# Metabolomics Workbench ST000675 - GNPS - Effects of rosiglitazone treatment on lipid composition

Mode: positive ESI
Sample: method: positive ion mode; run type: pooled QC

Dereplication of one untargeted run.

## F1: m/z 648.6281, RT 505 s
252.2683   5 (C17H34N+)
264.2689   46 (C18H34N+)
282.2792   7 (C18H36NO+)
612.6075   12 (C42H78NO+ (loss of 2 H2O))
630.6182   100 (C42H80NO2+ (loss of H2O))
648.6311   23 (C42H82NO3+ precursor)
Best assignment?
[M+H]+ of Cer 18:1;O2/24:1, C42H81NO3 (rule-based lipid annotation).

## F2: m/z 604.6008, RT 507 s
236.2367   14 (C16H30N+)
250.2521   2 (C17H32N+)
252.2680   3 (C17H34N+)
254.2450   1
264.2684   33 (C18H34N+)
282.2795   4 (C18H36NO+)
574.5938   3 (C39H76NO+ (loss of CH2O))
586.5940   10 (C40H76NO+ (loss of H2O))
604.6024   100 (C40H78NO2+ precursor)
What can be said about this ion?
The ion is C40H78NO2+. Class: Sphingolipids.

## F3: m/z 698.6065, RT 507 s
295.2264   9 (C18H31O3+)
369.3519   100 (C27H45+)
663.5722   11 (C45H75O3+ (loss of H2O + NH3))
698.6060   57 (C45H80NO4+ precursor)
What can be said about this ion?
Ion C45H80NO4+, likely [M+NH4]+ of C45H76O4; structure open. Class: Steroids and steroid derivatives.

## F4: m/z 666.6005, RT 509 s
339.2896   13 (C21H39O3+)
367.3221   13 (C23H43O3+)
631.5652   100 (C41H75O4+ (loss of H2O + NH3))
649.5823   4
666.6042   20 (C41H80NO5+ precursor)
Which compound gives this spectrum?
Ion C41H80NO5+, likely [M+NH4]+ of C41H76O5; structure open. Class: Glycerolipids.

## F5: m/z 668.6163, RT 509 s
236.2316   10
339.2918   49
341.2848   4 (C24H37O+)
368.3169   8 (C22H42NO3+)
369.3136   10
369.3381   46 (C23H45O3+)
493.4269   5
605.6042   12
623.6030   15
633.5786   100 (C41H77O4+ (loss of H2O + NH3))
651.5959   5 (C41H79O5+ (loss of NH3))
651.6278   7
668.6100   91
Which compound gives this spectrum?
Level 4: C41H82NO5+.

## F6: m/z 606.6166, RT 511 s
266.2840   24 (C18H36N+)
284.2946   4 (C18H38NO+)
340.3581   10 (C22H46NO+)
588.6082   27 (C40H78NO+ (loss of H2O))
606.6185   100 (C40H80NO2+ precursor)
What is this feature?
The ion is C40H80NO2+. Class: Sphingolipids.

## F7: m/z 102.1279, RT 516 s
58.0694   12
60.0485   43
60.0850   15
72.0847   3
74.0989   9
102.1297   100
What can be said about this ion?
No annotation.

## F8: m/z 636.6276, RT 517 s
252.2690   4 (C17H34N+)
264.2691   46 (C18H34N+)
282.2804   7 (C18H36NO+)
600.6071   11 (C41H78NO+ (loss of 2 H2O))
618.6190   100 (C41H80NO2+ (loss of H2O))
636.6262   26 (C41H82NO3+ precursor)
Identity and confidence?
Head-group and chain ions give ceramide: Cer 18:1;O2/23:0, C41H81NO3, [M+H]+.

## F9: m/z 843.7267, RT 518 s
184.0728   19 (C5H15NO4P+)
547.4836   1 (C32H68O4P+)
783.4966   3
826.6791   1
826.7156   4
843.7338   100 (C49H100N2O6P+ precursor)
Identity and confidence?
SM 44:1;O2, C49H99N2O6P, [M+H]+; sphingomyelin by its class-specific fragments.

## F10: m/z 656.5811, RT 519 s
383.3174   6 (C23H43O4+)
411.3465   15 (C25H47O4+)
439.3798   100 (C27H51O4+)
467.4098   17 (C29H55O4+ (loss of C10H23NO2))
495.4426   8 (C31H59O4+ (loss of C8H19NO2))
656.5819   66 (C39H78NO6+ precursor)
Identity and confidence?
triacylglycerol; TG 36:0; C39H74O6; [M+NH4]+. Only the total of carbons and double bonds is known.

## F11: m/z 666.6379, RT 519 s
252.2648   14
264.2687   37 (C18H34N+)
282.2786   5 (C18H36NO+)
339.2926   14
369.3477   8
618.6262   20
630.6174   40 (C42H80NO2+ (loss of 2 H2O))
631.5632   30
648.6337   100 (C42H82NO3+ (loss of H2O))
658.6129   7
666.6433   35 (C42H84NO4+ precursor)
What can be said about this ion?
[M+H]+ of Cer 42:1;O3, C42H83NO4.

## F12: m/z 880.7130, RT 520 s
184.0745   10 (C5H15NO4P+)
265.2560   1
277.2075   2
551.4609   2 (C34H64O3P+)
551.5016   8 (C35H67O4+)
589.4647   2 (C36H64NO3P+•)
589.4843   10
721.6044   11
821.6018   2
845.6644   3
845.7199   3
845.7534   3
880.7196   100 (C52H99NO7P+ precursor)
Annotation?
[M+H]+ of PC O-44:4, C52H98NO7P (rule-based lipid annotation).
